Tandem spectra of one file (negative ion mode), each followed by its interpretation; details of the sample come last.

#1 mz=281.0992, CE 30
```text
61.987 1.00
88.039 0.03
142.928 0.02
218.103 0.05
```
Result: Ion formula C9H17N2O8-; adduct and structure open. Estimated probability 0.96. It comes off at 196 s.

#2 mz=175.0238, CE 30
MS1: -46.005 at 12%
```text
59.013 0.23 <C2H3O2->
71.013 0.32 <C3H3O2->
72.992 0.02 <C2HO3->
73.028 0.02 <C3H5O2->
85.028 0.02 <C4H5O2- loss of C2H2O4>
87.007 0.42 <C3H3O3- loss of C3H4O3>
115.003 1.00 <C4H3O4- loss of C2H4O2>
115.039 0.04
175.024 0.37 <precursor>
```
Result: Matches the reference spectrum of Ascorbic acid. Formula C6H8O6, ion [M-H]-, structure O1C(=O)C(O)=C(O)C1C(O)CO. Ambiguous: OCC(O)c1oc(O)c(O)c1O fits too. Belongs to Dihydrofurans. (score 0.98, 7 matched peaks). It comes off at 200 s.

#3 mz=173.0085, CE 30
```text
55.018 0.03 <C3H3O->
59.012 0.06 <C2H3O2- acetate or sugar cross-ring ion>
71.013 1.00 <C3H3O2->
83.012 0.07 <C4H3O2- loss of C2H2O4>
85.028 0.06 <C4H5O2- loss of C2O4>
99.008 0.44 <C4H3O3- loss of C2H2O3>
112.987 0.18 <C4HO4- (*C1OC(=O)C(=O)C1=O)>
117.018 0.08
124.987 0.14
142.998 0.65 <C5H3O5- loss of CH2O>
173.008 0.31 <precursor>
```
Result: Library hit: Dehydroascorbic acid; C6H6O6; [M-H]-; O=C1OC(C(O)CO)C(=O)C1=O. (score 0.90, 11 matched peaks). It comes off at 216 s.

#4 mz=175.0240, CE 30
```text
59.013 0.23 <C2H3O2->
71.013 0.29 <C3H3O2->
85.028 0.04 <C4H5O2- loss of C2H2O4>
87.008 0.42 <C3H3O3- loss of C3H4O3>
115.003 1.00 <C4H3O4- loss of C2H4O2>
115.039 0.04
175.024 0.37 <precursor>
```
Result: Putatively Ascorbic acid (C6H8O6, [M-H]-): O=C1OC(C(O)CO)C(O)=C1O Ambiguous: OCC(O)c1oc(O)c(O)c1O fits too. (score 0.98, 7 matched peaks). It comes off at 204 s.

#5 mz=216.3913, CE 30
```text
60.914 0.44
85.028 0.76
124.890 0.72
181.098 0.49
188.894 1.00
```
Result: Unknown. It comes off at 198 s.

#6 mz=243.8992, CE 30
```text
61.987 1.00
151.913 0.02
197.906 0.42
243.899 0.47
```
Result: Unknown. It comes off at 218 s.

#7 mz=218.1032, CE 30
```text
71.013 0.10 <C3H3O2->
71.049 0.05 <C4H7O- (*C(C)(C)CO)>
88.039 1.00 <C3H6NO2->
146.081 0.56 <C6H12NO3- (*NC(=O)C(O)C(C)(C)CO)>
218.103 0.29 <precursor>
```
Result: C9H17NO5, seen as [M-H]-. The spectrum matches pantothenic acid, CC(C)(CO)C(O)C(=O)NCCC(=O)O (MSI level 2). Belongs to Organic oxygen compounds / Organooxygen compounds. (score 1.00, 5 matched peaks). It comes off at 198 s.

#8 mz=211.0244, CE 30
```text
108.021 0.06
109.028 0.06 <C6H5O2->
122.036 0.07
123.044 0.63 <C7H7O2- loss of C2O4>
137.024 0.04 <C7H5O3- loss of C2H2O3>
167.034 1.00 <C8H7O4- loss of CO2>
211.024 0.14 <precursor>
```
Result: C9H7O6-; most likely C9H8O6 as [M-H]-. No structure assigned. Likely class: Benzene and substituted derivatives. Estimated probability 0.98. It comes off at 193 s.
Chance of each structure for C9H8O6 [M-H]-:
  4-(carboxymethyl)-2,5-dihydroxybenzoic acid, O=C(O)Cc1cc(O)c(C(=O)O)cc1O 0.35
  O=C(O)C(C(=O)O)c1ccc(O)c(O)c1 (in silico) 0.06
  2-(carboxymethyl)-4,5-dihydroxybenzoic acid, O=C(O)Cc1cc(O)c(O)cc1C(=O)O 0.05
  something else 0.54

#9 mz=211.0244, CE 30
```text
108.021 0.05
109.028 0.05 <C6H5O2->
122.036 0.06
123.044 0.57 <C7H7O2- loss of C2O4>
137.023 0.04 <C7H5O3- loss of C2H2O3>
167.034 1.00 <C8H7O4- loss of CO2>
211.024 0.16 <precursor>
```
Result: C9H7O6-; most likely C9H8O6 as [M-H]-. No structure assigned. Estimated probability 0.98. It comes off at 200 s.
Chance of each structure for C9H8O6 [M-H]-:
  4-(carboxymethyl)-2,5-dihydroxybenzoic acid, O=C(O)Cc1cc(O)c(C(=O)O)cc1O 0.35
  O=C(O)C(C(=O)O)c1ccc(O)c(O)c1 (in silico) 0.06
  2-(carboxymethyl)-4,5-dihydroxybenzoic acid, O=C(O)Cc1cc(O)c(O)cc1C(=O)O 0.05
  something else 0.54

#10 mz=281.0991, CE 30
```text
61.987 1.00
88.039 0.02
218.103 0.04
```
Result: Ion formula C9H17N2O8-; adduct and structure open. Estimated probability 0.96. It comes off at 203 s.

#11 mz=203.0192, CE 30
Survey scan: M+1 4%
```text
57.033 0.05
59.013 0.23 <C2H3O2->
71.013 0.23 <C3H3O2->
72.992 0.03
85.028 0.72 <C4H5O2->
87.008 0.42 <C3H3O3->
115.003 1.00 <C4H3O4- loss of C3H4O3>
129.018 0.14 <C5H5O4- loss of C2H2O3>
157.013 0.76 <C6H5O5- loss of CH2O2>
175.024 0.52
203.020 0.22 <precursor>
```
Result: Level 3: related to the [M-H]- ion of Ascorbic acid, O=C1OC(C(O)CO)C(O)=C1O, with +CO (+27.9949 Da). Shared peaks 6, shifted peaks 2. So [M-H]- of C7H8O7. The formula is firmer than the structure. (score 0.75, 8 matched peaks). It comes off at 194 s.

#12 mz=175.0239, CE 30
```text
59.013 0.20 <C2H3O2->
71.013 0.33 <C3H3O2->
73.028 0.03 <C3H5O2->
87.008 0.45 <C3H3O3- loss of C3H4O3>
115.003 1.00 <C4H3O4- loss of C2H4O2>
175.024 0.37 <precursor>
```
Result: Neutral formula C6H8O6 ([M-H]-); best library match Ascorbic acid, SMILES O=C1OC(C(O)CO)C(O)=C1O. Alternative with the same formula: OCC(O)c1oc(O)c(O)c1O. Belongs to Dihydrofurans. It comes off at 177 s.

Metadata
Source: Arabidopsis thaliana
MS platform: Thermo Q Exactive HF hybrid Orbitrap
Preparation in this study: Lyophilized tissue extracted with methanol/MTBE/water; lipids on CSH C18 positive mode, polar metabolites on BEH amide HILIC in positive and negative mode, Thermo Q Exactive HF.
Method: HILIC amide, negative mode
Material: plant tissue
Study: Arabidopsis Nit1 knockout metabolomics
Accession: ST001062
